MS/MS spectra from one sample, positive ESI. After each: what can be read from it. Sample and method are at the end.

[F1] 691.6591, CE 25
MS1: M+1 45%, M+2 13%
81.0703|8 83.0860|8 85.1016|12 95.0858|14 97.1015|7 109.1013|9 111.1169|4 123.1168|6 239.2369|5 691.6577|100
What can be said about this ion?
Formula only (level 4): ion C45H87O4+; adduct uncertain. Elutes at 19.0 min.
Assigned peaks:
81.0703 = C6H9+
83.0860 = C6H11+
85.1016 = C6H13+
95.0858 = C7H11+
97.1015 = C7H13+
109.1013 = C8H13+
111.1169 = C8H15+
123.1168 = C9H15+
239.2369 = C16H31O+
691.6577 = C45H87O4+ precursor

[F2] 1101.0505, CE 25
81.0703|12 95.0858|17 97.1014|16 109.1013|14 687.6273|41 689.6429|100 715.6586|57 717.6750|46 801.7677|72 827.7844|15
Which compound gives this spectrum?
Tentative composition C71H138NO6+. Elutes at 19.1 min.
Assigned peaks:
81.0703 = C6H9+
95.0858 = C7H11+
97.1014 = C7H13+
109.1013 = C8H13+
687.6273 = C45H83O4+
689.6429 = C45H85O4+
715.6586 = C47H87O4+
717.6750 = C47H89O4+
801.7677 = C53H101O4+
827.7844 = C55H103O4+

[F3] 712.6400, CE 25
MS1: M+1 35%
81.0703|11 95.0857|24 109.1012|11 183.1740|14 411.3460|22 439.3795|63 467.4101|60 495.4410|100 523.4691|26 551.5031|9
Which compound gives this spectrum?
Tentative composition C43H86NO6+. Elutes at 20.3 min.
Assigned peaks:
81.0703 = C6H9+
95.0857 = C7H11+
109.1012 = C8H13+
183.1740 = C12H23O+
411.3460 = C25H47O4+
439.3795 = C27H51O4+
467.4101 = C29H55O4+
495.4410 = C31H59O4+
551.5031 = C35H67O4+

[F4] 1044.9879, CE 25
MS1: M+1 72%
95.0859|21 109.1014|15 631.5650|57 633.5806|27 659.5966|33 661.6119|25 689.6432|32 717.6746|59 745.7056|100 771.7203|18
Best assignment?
Tentative composition C67H130NO6+. Elutes at 18.8 min.
Assigned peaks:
95.0859 = C7H11+
109.1014 = C8H13+
631.5650 = C41H75O4+
633.5806 = C41H77O4+
659.5966 = C43H79O4+
661.6119 = C43H81O4+
689.6432 = C45H85O4+
717.6746 = C47H89O4+
745.7056 = C49H93O4+

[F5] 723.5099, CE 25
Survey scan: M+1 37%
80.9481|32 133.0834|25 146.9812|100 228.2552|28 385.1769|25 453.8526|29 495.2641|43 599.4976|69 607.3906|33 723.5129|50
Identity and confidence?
No annotation. Elutes at 20.2 min.

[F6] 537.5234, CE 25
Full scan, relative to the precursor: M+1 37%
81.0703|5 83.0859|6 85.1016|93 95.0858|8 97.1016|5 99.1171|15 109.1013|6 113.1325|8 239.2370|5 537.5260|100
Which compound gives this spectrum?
Formula only (level 4): ion C35H69O3+; adduct uncertain. Elutes at 18.8 min.
Assigned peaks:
81.0703 = C6H9+
83.0859 = C6H11+
85.1016 = C6H13+
95.0858 = C7H11+
97.1016 = C7H13+
99.1171 = C7H15+
109.1013 = C8H13+
113.1325 = C8H17+
239.2370 = C16H31O+
537.5260 = C35H69O3+ precursor

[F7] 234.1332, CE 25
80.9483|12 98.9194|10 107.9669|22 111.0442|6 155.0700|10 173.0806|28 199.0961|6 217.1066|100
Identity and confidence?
Ion formula C10H20NO5+; adduct and structure open. Confidence 1.00. Elutes at 20.3 min.
Assigned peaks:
111.0442 = C6H7O2+
155.0700 = C8H11O3+ loss of C2H9NO2
173.0806 = C8H13O4+ loss of C2H7NO
199.0961 = C10H15O4+ loss of H2O + NH3
217.1066 = C10H17O5+ loss of NH3

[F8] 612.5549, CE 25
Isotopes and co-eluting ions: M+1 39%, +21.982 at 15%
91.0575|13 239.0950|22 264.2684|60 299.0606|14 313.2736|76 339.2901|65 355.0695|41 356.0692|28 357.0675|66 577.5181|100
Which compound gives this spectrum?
Ion formula C37H74NO5+; adduct and structure open. Confidence 0.97. Elutes at 19.7 min.
Assigned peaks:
264.2684 = C18H34N+
313.2736 = C19H37O3+
339.2901 = C21H39O3+
577.5181 = C37H69O4+ loss of H2O + NH3

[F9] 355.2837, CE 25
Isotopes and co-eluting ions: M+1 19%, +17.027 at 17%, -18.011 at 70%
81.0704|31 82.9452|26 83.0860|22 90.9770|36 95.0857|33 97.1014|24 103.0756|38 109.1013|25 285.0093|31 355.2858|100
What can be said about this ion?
Ion formula C21H39O4+; adduct and structure open. Another ion of the same compound would help confirm this. Confidence 0.91. Elutes at 20.2 min.
Assigned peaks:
81.0704 = C6H9+
83.0860 = C6H11+
95.0857 = C7H11+
97.1014 = C7H13+
103.0756 = C5H11O2+
109.1013 = C8H13+
355.2858 = C21H39O4+ precursor

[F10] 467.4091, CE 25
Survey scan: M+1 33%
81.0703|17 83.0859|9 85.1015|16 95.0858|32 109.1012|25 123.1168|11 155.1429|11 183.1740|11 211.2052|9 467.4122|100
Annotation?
Tentative composition C29H55O4+. Confidence 0.56. Elutes at 19.9 min.
Assigned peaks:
81.0703 = C6H9+
83.0859 = C6H11+
85.1015 = C6H13+
95.0858 = C7H11+
109.1012 = C8H13+
123.1168 = C9H15+
155.1429 = C10H19O+
183.1740 = C12H23O+
211.2052 = C14H27O+
467.4122 = C29H55O4+ precursor

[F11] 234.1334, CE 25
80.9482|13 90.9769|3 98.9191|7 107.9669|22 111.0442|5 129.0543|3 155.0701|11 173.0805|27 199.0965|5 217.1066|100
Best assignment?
Ion formula C10H20NO5+; adduct and structure open. Confidence 1.00. Elutes at 19.3 min.
Assigned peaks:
111.0442 = C6H7O2+
155.0701 = C8H11O3+ loss of C2H9NO2
173.0805 = C8H13O4+ loss of C2H7NO
199.0965 = C10H15O4+ loss of H2O + NH3
217.1066 = C10H17O5+ loss of NH3

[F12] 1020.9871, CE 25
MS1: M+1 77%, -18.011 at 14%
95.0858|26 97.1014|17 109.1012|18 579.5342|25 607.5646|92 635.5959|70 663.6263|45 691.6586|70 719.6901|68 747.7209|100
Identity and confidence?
[M+NH4]+ of TG 62:0, C65H126O6 (rule-based lipid annotation). Elutes at 19.0 min.
Assigned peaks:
95.0858 = C7H11+
97.1014 = C7H13+
109.1012 = C8H13+
579.5342 = C37H71O4+
607.5646 = C39H75O4+
635.5959 = C41H79O4+
691.6586 = C45H87O4+
719.6901 = C47H91O4+
747.7209 = C49H95O4+

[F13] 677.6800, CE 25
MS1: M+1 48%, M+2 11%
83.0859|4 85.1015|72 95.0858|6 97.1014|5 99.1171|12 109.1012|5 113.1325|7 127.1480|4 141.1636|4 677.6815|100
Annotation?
The ion is best explained as C45H89O3+. Elutes at 19.0 min.
Assigned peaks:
83.0859 = C6H11+
85.1015 = C6H13+
95.0858 = C7H11+
97.1014 = C7H13+
99.1171 = C7H15+
109.1012 = C8H13+
113.1325 = C8H17+
127.1480 = C9H19+
141.1636 = C10H21+
677.6815 = C45H89O3+ precursor

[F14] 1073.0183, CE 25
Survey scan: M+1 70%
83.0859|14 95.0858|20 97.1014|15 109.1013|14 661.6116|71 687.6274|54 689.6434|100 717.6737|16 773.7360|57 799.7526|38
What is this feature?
Tentative composition C69H134NO6+. Elutes at 18.9 min.
Assigned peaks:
83.0859 = C6H11+
95.0858 = C7H11+
97.1014 = C7H13+
109.1013 = C8H13+
661.6116 = C43H81O4+
687.6274 = C45H83O4+
689.6434 = C45H85O4+
799.7526 = C53H99O4+

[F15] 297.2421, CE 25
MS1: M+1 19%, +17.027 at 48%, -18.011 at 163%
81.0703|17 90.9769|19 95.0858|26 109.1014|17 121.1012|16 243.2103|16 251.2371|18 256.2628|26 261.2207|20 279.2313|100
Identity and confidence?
Ion formula C18H33O3+; adduct and structure open. Confidence 1.00. Elutes at 19.5 min.
Assigned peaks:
81.0703 = C6H9+
95.0858 = C7H11+
109.1014 = C8H13+
121.1012 = C9H13+
243.2103 = C18H27+ loss of 3 H2O
251.2371 = C17H31O+ loss of CH2O2
261.2207 = C18H29O+ loss of 2 H2O
279.2313 = C18H31O2+ loss of H2O

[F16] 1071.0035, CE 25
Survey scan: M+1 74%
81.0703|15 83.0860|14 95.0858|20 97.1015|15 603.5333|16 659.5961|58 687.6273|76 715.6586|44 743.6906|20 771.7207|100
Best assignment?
C69H132NO6+; most likely C69H128O6 as [M+NH4]+. No structure assigned. Confidence 0.98. Elutes at 18.8 min.
Assigned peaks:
81.0703 = C6H9+
83.0860 = C6H11+
95.0858 = C7H11+
97.1015 = C7H13+
659.5961 = C43H79O4+
687.6273 = C45H83O4+
715.6586 = C47H87O4+
743.6906 = C49H91O4+
771.7207 = C51H95O4+

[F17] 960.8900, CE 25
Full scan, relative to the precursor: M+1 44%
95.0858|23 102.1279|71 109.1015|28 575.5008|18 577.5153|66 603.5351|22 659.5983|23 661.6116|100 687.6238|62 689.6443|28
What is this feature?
Ion formula C61H118NO6+; adduct and structure open. Likely class: Glycerolipids. Confidence 1.00. Elutes at 19.2 min.
Assigned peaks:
95.0858 = C7H11+
109.1015 = C8H13+
603.5351 = C39H71O4+
659.5983 = C43H79O4+
661.6116 = C43H81O4+
689.6443 = C45H85O4+

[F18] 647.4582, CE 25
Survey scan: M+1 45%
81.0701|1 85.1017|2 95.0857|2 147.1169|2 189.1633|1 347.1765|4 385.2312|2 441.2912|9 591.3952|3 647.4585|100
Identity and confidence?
C42H64O3P+; most likely C42H63O3P as [M+H]+. No structure assigned. Likely class: Benzene and substituted derivatives. Confidence 0.91. Elutes at 19.0 min.
Assigned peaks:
81.0701 = C6H9+
85.1017 = C6H13+
95.0857 = C7H11+
147.1169 = C11H15+
189.1633 = C14H21+
347.1765 = C20H28O3P+
591.3952 = C38H56O3P+ loss of C4H8
647.4585 = C42H64O3P+ precursor

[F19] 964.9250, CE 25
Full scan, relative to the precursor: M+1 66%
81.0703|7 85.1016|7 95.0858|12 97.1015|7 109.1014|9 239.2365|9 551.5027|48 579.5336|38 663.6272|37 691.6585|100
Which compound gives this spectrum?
[M+NH4]+ of TG 58:0, C61H118O6 (rule-based lipid annotation). Elutes at 18.7 min.
Assigned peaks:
81.0703 = C6H9+
85.1016 = C6H13+
95.0858 = C7H11+
97.1015 = C7H13+
109.1014 = C8H13+
239.2365 = C16H31O+
551.5027 = C35H67O4+
579.5336 = C37H71O4+
663.6272 = C43H83O4+
691.6585 = C45H87O4+

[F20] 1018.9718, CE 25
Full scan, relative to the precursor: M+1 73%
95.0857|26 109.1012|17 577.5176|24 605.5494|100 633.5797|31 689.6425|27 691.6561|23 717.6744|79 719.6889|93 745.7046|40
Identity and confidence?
triacylglycerol; TG 62:1; C65H124O6; [M+NH4]+. Elutes at 18.9 min.
Assigned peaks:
95.0857 = C7H11+
109.1012 = C8H13+
605.5494 = C39H73O4+
717.6744 = C47H89O4+

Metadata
Species: Homo sapiens
Mass spectrometer: ABI Sciex 6600 TripleTOF
Sample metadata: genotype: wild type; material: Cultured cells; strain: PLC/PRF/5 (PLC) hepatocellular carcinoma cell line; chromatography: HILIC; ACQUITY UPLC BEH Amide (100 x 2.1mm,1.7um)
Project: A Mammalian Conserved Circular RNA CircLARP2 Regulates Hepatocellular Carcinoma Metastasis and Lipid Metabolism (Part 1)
